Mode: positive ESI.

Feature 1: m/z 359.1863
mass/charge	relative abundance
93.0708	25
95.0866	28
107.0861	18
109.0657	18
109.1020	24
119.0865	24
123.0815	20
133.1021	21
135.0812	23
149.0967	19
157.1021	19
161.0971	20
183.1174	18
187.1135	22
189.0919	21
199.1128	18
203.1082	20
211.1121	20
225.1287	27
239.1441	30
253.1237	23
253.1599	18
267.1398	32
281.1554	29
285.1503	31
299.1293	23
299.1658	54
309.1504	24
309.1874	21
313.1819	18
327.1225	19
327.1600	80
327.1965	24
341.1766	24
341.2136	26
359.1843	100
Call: Unassigned. It comes off at 5.4 min.

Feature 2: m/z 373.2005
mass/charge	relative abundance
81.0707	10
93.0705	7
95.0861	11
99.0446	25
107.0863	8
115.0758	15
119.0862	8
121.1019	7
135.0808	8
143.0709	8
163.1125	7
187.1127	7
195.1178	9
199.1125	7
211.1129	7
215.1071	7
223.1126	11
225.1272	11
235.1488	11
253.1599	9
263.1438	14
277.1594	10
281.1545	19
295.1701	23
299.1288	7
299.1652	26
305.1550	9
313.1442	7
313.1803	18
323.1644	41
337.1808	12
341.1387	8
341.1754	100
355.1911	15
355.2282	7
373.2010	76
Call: Ion formula C22H29O5+; adduct and structure open. Estimated probability 0.98. It comes off at 5.4 min.
Peak assignments: 81.0707 = C6H9+ | 93.0705 = C7H9+ | 95.0861 = C7H11+ | 99.0446 = C5H7O2+ | 107.0863 = C8H11+ | 115.0758 = C6H11O2+ | 119.0862 = C9H11+ | 121.1019 = C9H13+ | 135.0808 = C9H11O+ | 143.0709 = C7H11O3+ | 163.1125 = C11H15O+ | 187.1127 = C13H15O+ (C9H14O4 lost) | 195.1178 = C15H15+ (C7H14O5 lost) | 199.1125 = C14H15O+ (C8H14O4 lost) | 211.1129 = C15H15O+ (C7H14O4 lost) | 215.1071 = C14H15O2+ (C8H14O3 lost) | 223.1126 = C16H15O+ (C6H14O4 lost) | 225.1272 = C16H17O+ (C6H12O4 lost) | 235.1488 = C18H19+ (C4H10O5 lost) | 253.1599 = C18H21O+ (C4H8O4 lost) | 263.1438 = C19H19O+ (C3H10O4 lost) | 277.1594 = C20H21O+ (C2H8O4 lost) | 281.1545 = C19H21O2+ (C3H8O3 lost) | 295.1701 = C20H23O2+ (C2H6O3 lost) | 299.1288 = C18H19O4+ (C4H10O lost) | 299.1652 = C19H23O3+ (C3H6O2 lost) | 305.1550 = C21H21O2+ (CH8O3 lost) | 313.1442 = C19H21O4+ (C3H8O lost) | 313.1803 = C20H25O3+ (C2H4O2 lost) | 323.1644 = C21H23O3+ (CH6O2 lost) | 337.1808 = C22H25O3+ (2 H2O lost) | 341.1754 = C21H25O4+ (CH4O lost) | 355.1911 = C22H27O4+ (H2O lost) | 373.2010 = C22H29O5+ precursor

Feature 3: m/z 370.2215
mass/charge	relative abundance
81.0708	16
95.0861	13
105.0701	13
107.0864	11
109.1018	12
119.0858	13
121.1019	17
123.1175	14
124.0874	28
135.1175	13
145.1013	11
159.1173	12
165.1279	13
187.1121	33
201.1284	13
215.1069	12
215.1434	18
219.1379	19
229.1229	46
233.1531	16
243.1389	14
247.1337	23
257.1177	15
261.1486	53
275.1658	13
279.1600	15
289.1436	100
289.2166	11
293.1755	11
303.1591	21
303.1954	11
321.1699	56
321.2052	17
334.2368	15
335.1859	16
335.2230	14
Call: Ion C19H32NO6+, likely [M+NH4]+ of C19H28O6; structure open. Estimated probability 0.96. It comes off at 5.5 min.
Peak assignments: 81.0708 = C6H9+ | 95.0861 = C7H11+ | 105.0701 = C8H9+ | 107.0864 = C8H11+ | 109.1018 = C8H13+ | 119.0858 = C9H11+ | 121.1019 = C9H13+ | 123.1175 = C9H15+ | 135.1175 = C10H15+ | 145.1013 = C11H13+ | 159.1173 = C12H15+ | 165.1279 = C11H17O+ | 187.1121 = C13H15O+ (C6H17NO5 lost) | 201.1284 = C14H17O+ (C5H15NO5 lost) | 219.1379 = C14H19O2+ (C5H13NO4 lost) | 243.1389 = C16H19O2+ (C3H13NO4 lost) | 257.1177 = C16H17O3+ (C3H15NO3 lost) | 261.1486 = C16H21O3+ (C3H11NO3 lost) | 275.1658 = C17H23O3+ (C2H9NO3 lost) | 279.1600 = C16H23O4+ (C3H9NO2 lost) | 289.1436 = C17H21O4+ (C2H11NO2 lost) | 293.1755 = C17H25O4+ (C2H7NO2 lost) | 303.1591 = C18H23O4+ (CH9NO2 lost) | 321.1699 = C18H25O5+ (CH7NO lost) | 335.1859 = C19H27O5+ (H2O + NH3 lost)

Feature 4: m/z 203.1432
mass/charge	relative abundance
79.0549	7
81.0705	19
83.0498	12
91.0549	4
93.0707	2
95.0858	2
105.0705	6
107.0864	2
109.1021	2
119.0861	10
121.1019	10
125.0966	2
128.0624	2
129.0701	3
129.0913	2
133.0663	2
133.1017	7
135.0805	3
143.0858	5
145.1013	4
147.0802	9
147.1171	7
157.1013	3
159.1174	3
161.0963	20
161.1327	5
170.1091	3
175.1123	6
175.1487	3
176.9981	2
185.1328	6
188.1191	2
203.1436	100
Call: Ion formula C14H19O+; adduct and structure open. Estimated probability 1.00. It comes off at 5.6 min.
Peak assignments: 79.0549 = C6H7+ (C8H12O lost) | 81.0705 = C6H9+ (C8H10O lost) | 83.0498 = C5H7O+ (C9H12 lost) | 91.0549 = C7H7+ (C7H12O lost) | 93.0707 = C7H9+ (C7H10O lost) | 95.0858 = C7H11+ (C7H8O lost) | 105.0705 = C8H9+ (C6H10O lost) | 107.0864 = C8H11+ (C6H8O lost) | 109.1021 = C8H13+ (C6H6O lost) | 119.0861 = C9H11+ (C5H8O lost) | 121.1019 = C9H13+ (C5H6O lost) | 125.0966 = C8H13O+ (C6H6 lost) | 129.0701 = C10H9+ (C4H10O lost) | 133.0663 = C9H9O+ (C5H10 lost) | 133.1017 = C10H13+ (C4H6O lost) | 135.0805 = C9H11O+ (C5H8 lost) | 143.0858 = C11H11+ (C3H8O lost) | 145.1013 = C11H13+ (C3H6O lost) | 147.0802 = C10H11O+ (C4H8 lost) | 147.1171 = C11H15+ (C3H4O lost) | 157.1013 = C12H13+ (C2H6O lost) | 159.1174 = C12H15+ (C2H4O lost) | 161.0963 = C11H13O+ (C3H6 lost) | 161.1327 = C12H17+ (C2H2O lost) | 170.1091 = C13H14+• | 175.1123 = C12H15O+ (C2H4 lost) | 175.1487 = C13H19+ (CO lost) | 185.1328 = C14H17+ (H2O lost) | 203.1436 = C14H19O+ precursor

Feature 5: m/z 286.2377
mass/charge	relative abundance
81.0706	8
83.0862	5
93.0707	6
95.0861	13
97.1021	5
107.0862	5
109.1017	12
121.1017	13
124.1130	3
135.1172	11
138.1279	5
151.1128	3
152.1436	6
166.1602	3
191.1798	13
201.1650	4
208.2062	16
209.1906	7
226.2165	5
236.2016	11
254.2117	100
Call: Ion formula C16H32NO3+; adduct and structure open. Estimated probability 1.00. It comes off at 5.6 min.
Peak assignments: 81.0706 = C6H9+ | 83.0862 = C6H11+ | 93.0707 = C7H9+ (C9H23NO3 lost) | 95.0861 = C7H11+ (C9H21NO3 lost) | 97.1021 = C7H13+ (C9H19NO3 lost) | 107.0862 = C8H11+ (C8H21NO3 lost) | 109.1017 = C8H13+ (C8H19NO3 lost) | 121.1017 = C9H13+ (C7H19NO3 lost) | 135.1172 = C10H15+ (C6H17NO3 lost) | 138.1279 = C9H16N+ (C7H16O3 lost) | 152.1436 = C10H18N+ (C6H14O3 lost) | 191.1798 = C14H23+ (C2H9NO3 lost) | 208.2062 = C14H26N+ (C2H6O3 lost) | 209.1906 = C14H25O+ (C2H7NO2 lost) | 226.2165 = C14H28NO+ (C2H4O2 lost) | 236.2016 = C15H26NO+ (CH6O2 lost) | 254.2117 = C15H28NO2+ (CH4O lost)

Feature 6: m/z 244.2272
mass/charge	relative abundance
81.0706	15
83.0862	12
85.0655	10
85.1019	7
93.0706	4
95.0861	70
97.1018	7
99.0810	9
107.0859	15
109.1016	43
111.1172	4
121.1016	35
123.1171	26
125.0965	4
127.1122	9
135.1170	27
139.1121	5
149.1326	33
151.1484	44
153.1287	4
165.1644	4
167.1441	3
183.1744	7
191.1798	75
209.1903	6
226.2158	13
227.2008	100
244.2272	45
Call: Ion formula C14H30NO2+; adduct and structure open. Estimated probability 1.00. It comes off at 5.4 min.
Peak assignments: 81.0706 = C6H9+ (C8H21NO2 lost) | 83.0862 = C6H11+ (C8H19NO2 lost) | 85.0655 = C5H9O+ (C9H21NO lost) | 85.1019 = C6H13+ (C8H17NO2 lost) | 95.0861 = C7H11+ (C7H19NO2 lost) | 97.1018 = C7H13+ (C7H17NO2 lost) | 99.0810 = C6H11O+ (C8H19NO lost) | 107.0859 = C8H11+ (C6H19NO2 lost) | 109.1016 = C8H13+ (C6H17NO2 lost) | 121.1016 = C9H13+ (C5H17NO2 lost) | 123.1171 = C9H15+ (C5H15NO2 lost) | 127.1122 = C8H15O+ (C6H15NO lost) | 149.1326 = C11H17+ (C3H13NO2 lost) | 151.1484 = C11H19+ (C3H11NO2 lost) | 183.1744 = C12H23O+ (C2H7NO lost) | 191.1798 = C14H23+ (2 H2O + NH3 lost) | 209.1903 = C14H25O+ (H2O + NH3 lost) | 227.2008 = C14H27O2+ (NH3 lost) | 244.2272 = C14H30NO2+ precursor

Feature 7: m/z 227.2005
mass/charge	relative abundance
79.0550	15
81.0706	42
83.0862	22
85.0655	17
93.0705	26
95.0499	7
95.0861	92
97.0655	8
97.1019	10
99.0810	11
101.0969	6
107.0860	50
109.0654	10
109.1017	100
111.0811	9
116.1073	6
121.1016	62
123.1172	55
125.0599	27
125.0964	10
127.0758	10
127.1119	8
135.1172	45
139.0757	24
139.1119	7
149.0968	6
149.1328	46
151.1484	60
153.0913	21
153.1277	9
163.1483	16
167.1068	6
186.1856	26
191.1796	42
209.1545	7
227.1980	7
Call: Ion C14H27O2+, likely [M+H]+ of C14H26O2; structure open. Estimated probability 0.97. It comes off at 5.4 min.
Peak assignments: 79.0550 = C6H7+ (C8H20O2 lost) | 81.0706 = C6H9+ (C8H18O2 lost) | 83.0862 = C6H11+ (C8H16O2 lost) | 85.0655 = C5H9O+ (C9H18O lost) | 93.0705 = C7H9+ (C7H18O2 lost) | 95.0499 = C6H7O+ (C8H20O lost) | 95.0861 = C7H11+ (C7H16O2 lost) | 97.0655 = C6H9O+ (C8H18O lost) | 97.1019 = C7H13+ (C7H14O2 lost) | 99.0810 = C6H11O+ (C8H16O lost) | 101.0969 = C6H13O+ (C8H14O lost) | 107.0860 = C8H11+ (C6H16O2 lost) | 109.0654 = C7H9O+ (C7H18O lost) | 109.1017 = C8H13+ (C6H14O2 lost) | 111.0811 = C7H11O+ (C7H16O lost) | 121.1016 = C9H13+ (C5H14O2 lost) | 123.1172 = C9H15+ (C5H12O2 lost) | 125.0964 = C8H13O+ (C6H14O lost) | 127.0758 = C7H11O2+ (C7H16 lost) | 127.1119 = C8H15O+ (C6H12O lost) | 139.1119 = C9H15O+ (C5H12O lost) | 149.1328 = C11H17+ (C3H10O2 lost) | 151.1484 = C11H19+ (C3H8O2 lost) | 153.1277 = C10H17O+ (C4H10O lost) | 163.1483 = C12H19+ (C2H8O2 lost) | 191.1796 = C14H23+ (2 H2O lost)

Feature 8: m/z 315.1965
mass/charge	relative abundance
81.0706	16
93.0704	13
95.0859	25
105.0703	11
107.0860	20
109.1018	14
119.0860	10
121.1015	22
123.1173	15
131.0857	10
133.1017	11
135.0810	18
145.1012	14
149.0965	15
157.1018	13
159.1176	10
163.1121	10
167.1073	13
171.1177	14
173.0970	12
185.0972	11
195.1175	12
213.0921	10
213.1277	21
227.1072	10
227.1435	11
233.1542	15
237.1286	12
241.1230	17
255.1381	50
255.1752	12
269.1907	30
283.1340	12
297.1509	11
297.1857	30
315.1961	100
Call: Ion formula C20H27O3+; adduct and structure open. Estimated probability 1.00. It comes off at 5.6 min.
Peak assignments: 81.0706 = C6H9+ | 93.0704 = C7H9+ | 95.0859 = C7H11+ | 105.0703 = C8H9+ | 107.0860 = C8H11+ | 109.1018 = C8H13+ | 119.0860 = C9H11+ (C11H16O3 lost) | 121.1015 = C9H13+ (C11H14O3 lost) | 123.1173 = C9H15+ (C11H12O3 lost) | 131.0857 = C10H11+ (C10H16O3 lost) | 133.1017 = C10H13+ (C10H14O3 lost) | 135.0810 = C9H11O+ (C11H16O2 lost) | 145.1012 = C11H13+ (C9H14O3 lost) | 149.0965 = C10H13O+ (C10H14O2 lost) | 157.1018 = C12H13+ (C8H14O3 lost) | 159.1176 = C12H15+ (C8H12O3 lost) | 163.1121 = C11H15O+ (C9H12O2 lost) | 167.1073 = C10H15O2+ (C10H12O lost) | 171.1177 = C13H15+ (C7H12O3 lost) | 173.0970 = C12H13O+ (C8H14O2 lost) | 185.0972 = C13H13O+ (C7H14O2 lost) | 195.1175 = C15H15+ (C5H12O3 lost) | 213.0921 = C14H13O2+ (C6H14O lost) | 213.1277 = C15H17O+ (C5H10O2 lost) | 227.1072 = C15H15O2+ (C5H12O lost) | 227.1435 = C16H19O+ (C4H8O2 lost) | 233.1542 = C15H21O2+ (C5H6O lost) | 237.1286 = C17H17O+ (C3H10O2 lost) | 241.1230 = C16H17O2+ (C4H10O lost) | 255.1381 = C17H19O2+ (C3H8O lost) | 255.1752 = C18H23O+ (C2H4O2 lost) | 269.1907 = C19H25O+ (CH2O2 lost) | 297.1857 = C20H25O2+ (H2O lost) | 315.1961 = C20H27O3+ precursor

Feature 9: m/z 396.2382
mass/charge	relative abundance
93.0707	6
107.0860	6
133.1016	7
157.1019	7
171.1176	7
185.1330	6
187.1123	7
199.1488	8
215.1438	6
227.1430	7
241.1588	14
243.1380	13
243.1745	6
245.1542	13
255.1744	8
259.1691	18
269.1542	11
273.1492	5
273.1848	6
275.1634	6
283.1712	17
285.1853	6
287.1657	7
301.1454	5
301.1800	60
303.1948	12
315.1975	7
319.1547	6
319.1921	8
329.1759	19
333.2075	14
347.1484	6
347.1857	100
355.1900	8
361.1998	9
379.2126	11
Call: Ion C21H34NO6+, likely [M+NH4]+ of C21H30O6; structure open. Estimated probability 0.95. It comes off at 5.6 min.
Peak assignments: 93.0707 = C7H9+ | 107.0860 = C8H11+ | 133.1016 = C10H13+ | 157.1019 = C12H13+ | 171.1176 = C13H15+ | 185.1330 = C14H17+ | 187.1123 = C13H15O+ | 199.1488 = C15H19+ (C6H15NO6 lost) | 215.1438 = C15H19O+ (C6H15NO5 lost) | 243.1745 = C17H23O+ (C4H11NO5 lost) | 245.1542 = C16H21O2+ (C5H13NO4 lost) | 255.1744 = C18H23O+ (C3H11NO5 lost) | 259.1691 = C17H23O2+ (C4H11NO4 lost) | 269.1542 = C18H21O2+ (C3H13NO4 lost) | 273.1848 = C18H25O2+ (C3H9NO4 lost) | 283.1712 = C19H23O2+ (C2H11NO4 lost) | 285.1853 = C19H25O2+ (C2H9NO4 lost) | 287.1657 = C18H23O3+ (C3H11NO3 lost) | 301.1454 = C18H21O4+ (C3H13NO2 lost) | 301.1800 = C19H25O3+ (C2H9NO3 lost) | 315.1975 = C20H27O3+ (CH7NO3 lost) | 319.1547 = C18H23O5+ (C3H11NO lost) | 319.1921 = C19H27O4+ (C2H7NO2 lost) | 329.1759 = C20H25O4+ (CH9NO2 lost) | 333.2075 = C20H29O4+ (CH5NO2 lost) | 347.1857 = C20H27O5+ (CH7NO lost) | 379.2126 = C21H31O6+ (NH3 lost)

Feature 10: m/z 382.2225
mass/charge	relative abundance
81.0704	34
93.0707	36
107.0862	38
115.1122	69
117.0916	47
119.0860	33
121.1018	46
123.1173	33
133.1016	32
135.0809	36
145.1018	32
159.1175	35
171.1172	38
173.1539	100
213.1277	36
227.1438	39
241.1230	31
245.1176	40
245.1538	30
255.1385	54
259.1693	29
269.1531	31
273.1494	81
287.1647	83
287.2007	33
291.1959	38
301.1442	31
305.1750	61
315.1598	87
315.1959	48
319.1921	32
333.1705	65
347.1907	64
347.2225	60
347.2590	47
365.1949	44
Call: Ion C20H32NO6+, likely [M+NH4]+ of C20H28O6; structure open. Estimated probability 0.96. It comes off at 5.4 min.
Peak assignments: 81.0704 = C6H9+ | 93.0707 = C7H9+ | 107.0862 = C8H11+ | 115.1122 = C7H15O+ | 117.0916 = C6H13O2+ | 119.0860 = C9H11+ | 121.1018 = C9H13+ | 123.1173 = C9H15+ | 133.1016 = C10H13+ | 135.0809 = C9H11O+ | 145.1018 = C11H13+ | 159.1175 = C12H15+ | 171.1172 = C13H15+ | 173.1539 = C10H21O2+ | 245.1538 = C16H21O2+ (C4H11NO4 lost) | 255.1385 = C17H19O2+ (C3H13NO4 lost) | 259.1693 = C17H23O2+ (C3H9NO4 lost) | 273.1494 = C17H21O3+ (C3H11NO3 lost) | 287.1647 = C18H23O3+ (C2H9NO3 lost) | 287.2007 = C19H27O2+ (CH5NO4 lost) | 291.1959 = C18H27O3+ (C2H5NO3 lost) | 301.1442 = C18H21O4+ (C2H11NO2 lost) | 305.1750 = C18H25O4+ (C2H7NO2 lost) | 315.1598 = C19H23O4+ (CH9NO2 lost) | 319.1921 = C19H27O4+ (CH5NO2 lost) | 333.1705 = C19H25O5+ (CH7NO lost)

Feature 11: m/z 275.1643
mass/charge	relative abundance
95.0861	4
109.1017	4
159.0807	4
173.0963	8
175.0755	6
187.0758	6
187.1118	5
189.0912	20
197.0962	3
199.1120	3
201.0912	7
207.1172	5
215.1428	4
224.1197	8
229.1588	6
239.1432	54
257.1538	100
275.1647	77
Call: Ion formula C17H23O3+; adduct and structure open. Estimated probability 1.00. It comes off at 5.4 min.
Peak assignments: 95.0861 = C7H11+ (C10H12O3 lost) | 159.0807 = C11H11O+ (C6H12O2 lost) | 173.0963 = C12H13O+ (C5H10O2 lost) | 175.0755 = C11H11O2+ (C6H12O lost) | 187.0758 = C12H11O2+ (C5H12O lost) | 187.1118 = C13H15O+ (C4H8O2 lost) | 189.0912 = C12H13O2+ (C5H10O lost) | 201.0912 = C13H13O2+ (C4H10O lost) | 207.1172 = C16H15+ (CH8O3 lost) | 229.1588 = C16H21O+ (CH2O2 lost) | 239.1432 = C17H19O+ (2 H2O lost) | 257.1538 = C17H21O2+ (H2O lost) | 275.1647 = C17H23O3+ precursor

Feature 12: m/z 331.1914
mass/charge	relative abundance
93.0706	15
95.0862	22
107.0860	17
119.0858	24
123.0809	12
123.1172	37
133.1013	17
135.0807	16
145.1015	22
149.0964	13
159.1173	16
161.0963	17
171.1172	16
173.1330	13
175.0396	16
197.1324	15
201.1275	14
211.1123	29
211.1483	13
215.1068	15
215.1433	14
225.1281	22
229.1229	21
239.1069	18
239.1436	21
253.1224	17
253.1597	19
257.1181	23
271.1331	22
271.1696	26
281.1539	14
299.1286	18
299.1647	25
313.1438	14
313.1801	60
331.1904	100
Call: Ion formula C20H27O4+; adduct and structure open. Estimated probability 1.00. It comes off at 5.4 min.
Peak assignments: 93.0706 = C7H9+ | 95.0862 = C7H11+ | 107.0860 = C8H11+ | 119.0858 = C9H11+ | 123.0809 = C8H11O+ | 123.1172 = C9H15+ | 133.1013 = C10H13+ (C10H14O4 lost) | 135.0807 = C9H11O+ (C11H16O3 lost) | 145.1015 = C11H13+ (C9H14O4 lost) | 149.0964 = C10H13O+ (C10H14O3 lost) | 159.1173 = C12H15+ (C8H12O4 lost) | 161.0963 = C11H13O+ (C9H14O3 lost) | 171.1172 = C13H15+ (C7H12O4 lost) | 173.1330 = C13H17+ (C7H10O4 lost) | 175.0396 = C10H7O3+ (C10H20O lost) | 197.1324 = C15H17+ (C5H10O4 lost) | 201.1275 = C14H17O+ (C6H10O3 lost) | 211.1123 = C15H15O+ (C5H12O3 lost) | 211.1483 = C16H19+ (C4H8O4 lost) | 215.1068 = C14H15O2+ (C6H12O2 lost) | 215.1433 = C15H19O+ (C5H8O3 lost) | 225.1281 = C16H17O+ (C4H10O3 lost) | 229.1229 = C15H17O2+ (C5H10O2 lost) | 239.1436 = C17H19O+ (C3H8O3 lost) | 253.1224 = C17H17O2+ (C3H10O2 lost) | 253.1597 = C18H21O+ (C2H6O3 lost) | 257.1181 = C16H17O3+ (C4H10O lost) | 271.1331 = C17H19O3+ (C3H8O lost) | 271.1696 = C18H23O2+ (C2H4O2 lost) | 281.1539 = C19H21O2+ (CH6O2 lost) | 299.1647 = C19H23O3+ (CH4O lost) | 313.1801 = C20H25O3+ (H2O lost) | 331.1904 = C20H27O4+ precursor

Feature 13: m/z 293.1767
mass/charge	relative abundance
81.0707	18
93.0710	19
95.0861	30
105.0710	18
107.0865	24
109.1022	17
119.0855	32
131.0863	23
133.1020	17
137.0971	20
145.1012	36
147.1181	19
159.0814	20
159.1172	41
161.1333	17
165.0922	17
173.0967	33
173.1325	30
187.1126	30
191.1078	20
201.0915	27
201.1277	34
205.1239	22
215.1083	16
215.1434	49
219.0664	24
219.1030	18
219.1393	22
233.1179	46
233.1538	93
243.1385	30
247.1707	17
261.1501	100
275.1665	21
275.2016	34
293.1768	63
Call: Ion formula C17H25O4+; adduct and structure open. Estimated probability 1.00. It comes off at 5.4 min.
Peak assignments: 81.0707 = C6H9+ | 93.0710 = C7H9+ | 95.0861 = C7H11+ (C10H14O4 lost) | 105.0710 = C8H9+ (C9H16O4 lost) | 107.0865 = C8H11+ (C9H14O4 lost) | 109.1022 = C8H13+ (C9H12O4 lost) | 119.0855 = C9H11+ (C8H14O4 lost) | 131.0863 = C10H11+ (C7H14O4 lost) | 133.1020 = C10H13+ (C7H12O4 lost) | 137.0971 = C9H13O+ (C8H12O3 lost) | 145.1012 = C11H13+ (C6H12O4 lost) | 147.1181 = C11H15+ (C6H10O4 lost) | 159.0814 = C11H11O+ (C6H14O3 lost) | 159.1172 = C12H15+ (C5H10O4 lost) | 161.1333 = C12H17+ (C5H8O4 lost) | 165.0922 = C10H13O2+ (C7H12O2 lost) | 173.0967 = C12H13O+ (C5H12O3 lost) | 173.1325 = C13H17+ (C4H8O4 lost) | 187.1126 = C13H15O+ (C4H10O3 lost) | 191.1078 = C12H15O2+ (C5H10O2 lost) | 201.1277 = C14H17O+ (C3H8O3 lost) | 205.1239 = C13H17O2+ (C4H8O2 lost) | 215.1083 = C14H15O2+ (C3H10O2 lost) | 215.1434 = C15H19O+ (C2H6O3 lost) | 219.1030 = C13H15O3+ (C4H10O lost) | 219.1393 = C14H19O2+ (C3H6O2 lost) | 233.1179 = C14H17O3+ (C3H8O lost) | 233.1538 = C15H21O2+ (C2H4O2 lost) | 243.1385 = C16H19O2+ (CH6O2 lost) | 247.1707 = C16H23O2+ (CH2O2 lost) | 261.1501 = C16H21O3+ (CH4O lost) | 275.1665 = C17H23O3+ (H2O lost) | 293.1768 = C17H25O4+ precursor

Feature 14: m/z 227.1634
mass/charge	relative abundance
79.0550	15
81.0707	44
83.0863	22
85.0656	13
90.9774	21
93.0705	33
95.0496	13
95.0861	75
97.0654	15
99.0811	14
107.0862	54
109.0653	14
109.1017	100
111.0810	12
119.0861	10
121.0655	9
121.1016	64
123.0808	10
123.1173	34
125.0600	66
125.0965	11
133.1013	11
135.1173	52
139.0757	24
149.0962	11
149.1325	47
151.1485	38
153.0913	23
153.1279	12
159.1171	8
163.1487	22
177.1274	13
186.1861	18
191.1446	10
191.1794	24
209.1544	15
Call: Ion formula C13H23O3+; adduct and structure open. Estimated probability 1.00. It comes off at 5.5 min.
Peak assignments: 79.0550 = C6H7+ (C7H16O3 lost) | 81.0707 = C6H9+ (C7H14O3 lost) | 83.0863 = C6H11+ (C7H12O3 lost) | 85.0656 = C5H9O+ (C8H14O2 lost) | 93.0705 = C7H9+ (C6H14O3 lost) | 95.0496 = C6H7O+ (C7H16O2 lost) | 95.0861 = C7H11+ (C6H12O3 lost) | 97.0654 = C6H9O+ (C7H14O2 lost) | 99.0811 = C6H11O+ (C7H12O2 lost) | 107.0862 = C8H11+ (C5H12O3 lost) | 109.0653 = C7H9O+ (C6H14O2 lost) | 109.1017 = C8H13+ (C5H10O3 lost) | 111.0810 = C7H11O+ (C6H12O2 lost) | 119.0861 = C9H11+ (C4H12O3 lost) | 121.0655 = C8H9O+ (C5H14O2 lost) | 121.1016 = C9H13+ (C4H10O3 lost) | 123.0808 = C8H11O+ (C5H12O2 lost) | 123.1173 = C9H15+ (C4H8O3 lost) | 125.0600 = C7H9O2+ (C6H14O lost) | 125.0965 = C8H13O+ (C5H10O2 lost) | 133.1013 = C10H13+ (C3H10O3 lost) | 135.1173 = C10H15+ (C3H8O3 lost) | 139.0757 = C8H11O2+ (C5H12O lost) | 149.0962 = C10H13O+ (C3H10O2 lost) | 149.1325 = C11H17+ (C2H6O3 lost) | 151.1485 = C11H19+ (C2H4O3 lost) | 153.0913 = C9H13O2+ (C4H10O lost) | 153.1279 = C10H17O+ (C3H6O2 lost) | 159.1171 = C12H15+ (CH8O3 lost) | 163.1487 = C12H19+ (CH2O2 + H2O lost) | 177.1274 = C12H17O+ (CH6O2 lost) | 191.1446 = C13H19O+ (2 H2O lost) | 209.1544 = C13H21O2+ (H2O lost)

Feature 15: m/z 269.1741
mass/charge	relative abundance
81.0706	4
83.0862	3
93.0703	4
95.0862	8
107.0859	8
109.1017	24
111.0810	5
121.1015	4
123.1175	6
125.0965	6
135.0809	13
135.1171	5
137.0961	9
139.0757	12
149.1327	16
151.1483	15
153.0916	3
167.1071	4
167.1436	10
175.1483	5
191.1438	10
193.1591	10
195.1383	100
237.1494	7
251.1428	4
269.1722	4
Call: Ion formula C15H25O4+; adduct and structure open. Estimated probability 1.00. It comes off at 5.5 min.
Peak assignments: 93.0703 = C7H9+ (C8H16O4 lost) | 95.0862 = C7H11+ (C8H14O4 lost) | 107.0859 = C8H11+ (C7H14O4 lost) | 109.1017 = C8H13+ (C7H12O4 lost) | 111.0810 = C7H11O+ (C8H14O3 lost) | 121.1015 = C9H13+ (C6H12O4 lost) | 123.1175 = C9H15+ (C6H10O4 lost) | 125.0965 = C8H13O+ (C7H12O3 lost) | 135.0809 = C9H11O+ (C6H14O3 lost) | 135.1171 = C10H15+ (C5H10O4 lost) | 137.0961 = C9H13O+ (C6H12O3 lost) | 139.0757 = C8H11O2+ (C7H14O2 lost) | 149.1327 = C11H17+ (C4H8O4 lost) | 151.1483 = C11H19+ (C4H6O4 lost) | 167.1436 = C11H19O+ (C4H6O3 lost) | 175.1483 = C13H19+ (C2H6O4 lost) | 191.1438 = C13H19O+ (C2H6O3 lost) | 193.1591 = C13H21O+ (C2H4O3 lost) | 195.1383 = C12H19O2+ (C3H6O2 lost) | 237.1494 = C14H21O3+ (CH4O lost)

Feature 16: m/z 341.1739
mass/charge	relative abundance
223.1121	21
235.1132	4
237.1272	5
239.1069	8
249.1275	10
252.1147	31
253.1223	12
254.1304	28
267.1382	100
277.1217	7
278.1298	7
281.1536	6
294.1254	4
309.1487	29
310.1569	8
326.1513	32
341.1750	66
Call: Ion formula C21H25O4+; adduct and structure open. Estimated probability 0.99. It comes off at 5.6 min.
Peak assignments: 223.1121 = C16H15O+ (C5H10O3 lost) | 235.1132 = C17H15O+ (C4H10O3 lost) | 237.1272 = C17H17O+ (C4H8O3 lost) | 239.1069 = C16H15O2+ (C5H10O2 lost) | 249.1275 = C18H17O+ (C3H8O3 lost) | 252.1147 = C17H16O2+• | 253.1223 = C17H17O2+ (C4H8O2 lost) | 254.1304 = C17H18O2+• | 267.1382 = C18H19O2+ (C3H6O2 lost) | 281.1536 = C19H21O2+ (C2H4O2 lost) | 309.1487 = C20H21O3+ (CH4O lost) | 326.1513 = C20H22O4+• | 341.1750 = C21H25O4+ precursor

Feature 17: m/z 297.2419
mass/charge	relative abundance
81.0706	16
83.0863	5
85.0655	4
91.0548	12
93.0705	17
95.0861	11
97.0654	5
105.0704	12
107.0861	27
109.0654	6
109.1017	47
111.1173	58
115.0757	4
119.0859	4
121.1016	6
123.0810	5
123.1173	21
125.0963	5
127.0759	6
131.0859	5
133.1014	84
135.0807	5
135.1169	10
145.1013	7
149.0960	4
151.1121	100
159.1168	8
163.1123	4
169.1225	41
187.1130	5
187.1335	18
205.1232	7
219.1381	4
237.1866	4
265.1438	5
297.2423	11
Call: Ion formula C18H33O3+; adduct and structure open. Estimated probability 0.97. It comes off at 5.4 min.
Peak assignments: 81.0706 = C6H9+ | 83.0863 = C6H11+ | 85.0655 = C5H9O+ | 91.0548 = C7H7+ | 93.0705 = C7H9+ | 95.0861 = C7H11+ | 97.0654 = C6H9O+ | 105.0704 = C8H9+ (C10H24O3 lost) | 107.0861 = C8H11+ (C10H22O3 lost) | 109.0654 = C7H9O+ (C11H24O2 lost) | 109.1017 = C8H13+ (C10H20O3 lost) | 111.1173 = C8H15+ (C10H18O3 lost) | 115.0757 = C6H11O2+ (C12H22O lost) | 121.1016 = C9H13+ (C9H20O3 lost) | 123.0810 = C8H11O+ (C10H22O2 lost) | 123.1173 = C9H15+ (C9H18O3 lost) | 125.0963 = C8H13O+ (C10H20O2 lost) | 127.0759 = C7H11O2+ (C11H22O lost) | 131.0859 = C10H11+ (C8H22O3 lost) | 133.1014 = C10H13+ (C8H20O3 lost) | 135.0807 = C9H11O+ (C9H22O2 lost) | 135.1169 = C10H15+ (C8H18O3 lost) | 145.1013 = C11H13+ (C7H20O3 lost) | 149.0960 = C10H13O+ (C8H20O2 lost) | 151.1121 = C10H15O+ (C8H18O2 lost) | 159.1168 = C12H15+ (C6H18O3 lost) | 163.1123 = C11H15O+ (C7H18O2 lost) | 169.1225 = C10H17O2+ (C8H16O lost) | 187.1335 = C10H19O3+ (C8H14 lost) | 237.1866 = C15H25O2+ (C3H8O lost) | 297.2423 = C18H33O3+ precursor

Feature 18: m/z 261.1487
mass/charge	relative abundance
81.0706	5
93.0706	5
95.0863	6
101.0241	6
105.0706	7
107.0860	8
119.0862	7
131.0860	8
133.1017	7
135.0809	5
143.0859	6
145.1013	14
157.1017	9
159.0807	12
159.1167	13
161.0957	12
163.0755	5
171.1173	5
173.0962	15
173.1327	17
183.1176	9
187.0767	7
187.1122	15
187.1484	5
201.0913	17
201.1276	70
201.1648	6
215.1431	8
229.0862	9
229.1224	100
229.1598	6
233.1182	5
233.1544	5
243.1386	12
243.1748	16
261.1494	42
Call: Ion formula C16H21O3+; adduct and structure open. Estimated probability 1.00. It comes off at 5.5 min.
Peak assignments: 81.0706 = C6H9+ (C10H12O3 lost) | 93.0706 = C7H9+ (C9H12O3 lost) | 95.0863 = C7H11+ (C9H10O3 lost) | 101.0241 = C4H5O3+ (C12H16 lost) | 105.0706 = C8H9+ (C8H12O3 lost) | 107.0860 = C8H11+ (C8H10O3 lost) | 119.0862 = C9H11+ (C7H10O3 lost) | 131.0860 = C10H11+ (C6H10O3 lost) | 133.1017 = C10H13+ (C6H8O3 lost) | 135.0809 = C9H11O+ (C7H10O2 lost) | 143.0859 = C11H11+ (C5H10O3 lost) | 145.1013 = C11H13+ (C5H8O3 lost) | 157.1017 = C12H13+ (C4H8O3 lost) | 159.0807 = C11H11O+ (C5H10O2 lost) | 159.1167 = C12H15+ (C4H6O3 lost) | 163.0755 = C10H11O2+ (C6H10O lost) | 171.1173 = C13H15+ (C3H6O3 lost) | 173.0962 = C12H13O+ (C4H8O2 lost) | 173.1327 = C13H17+ (C3H4O3 lost) | 183.1176 = C14H15+ (C2H6O3 lost) | 187.0767 = C12H11O2+ (C4H10O lost) | 187.1122 = C13H15O+ (C3H6O2 lost) | 187.1484 = C14H19+ (C2H2O3 lost) | 201.0913 = C13H13O2+ (C3H8O lost) | 201.1276 = C14H17O+ (C2H4O2 lost) | 215.1431 = C15H19O+ (CH2O2 lost) | 229.1224 = C15H17O2+ (CH4O lost) | 233.1182 = C14H17O3+ (C2H4 lost) | 233.1544 = C15H21O2+ (CO lost) | 243.1386 = C16H19O2+ (H2O lost) | 261.1494 = C16H21O3+ precursor

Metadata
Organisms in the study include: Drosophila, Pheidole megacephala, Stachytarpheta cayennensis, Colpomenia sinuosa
Instrument: Q Exactive
Preparation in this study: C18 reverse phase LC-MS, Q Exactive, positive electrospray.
Sample metadata: material: seawater dissolved organic matter; extract: methanol (100%); latitude and longitude as deposited: 21.63 N, 158.05 W; method: C18 reverse phase, positive mode, Q Exactive
Data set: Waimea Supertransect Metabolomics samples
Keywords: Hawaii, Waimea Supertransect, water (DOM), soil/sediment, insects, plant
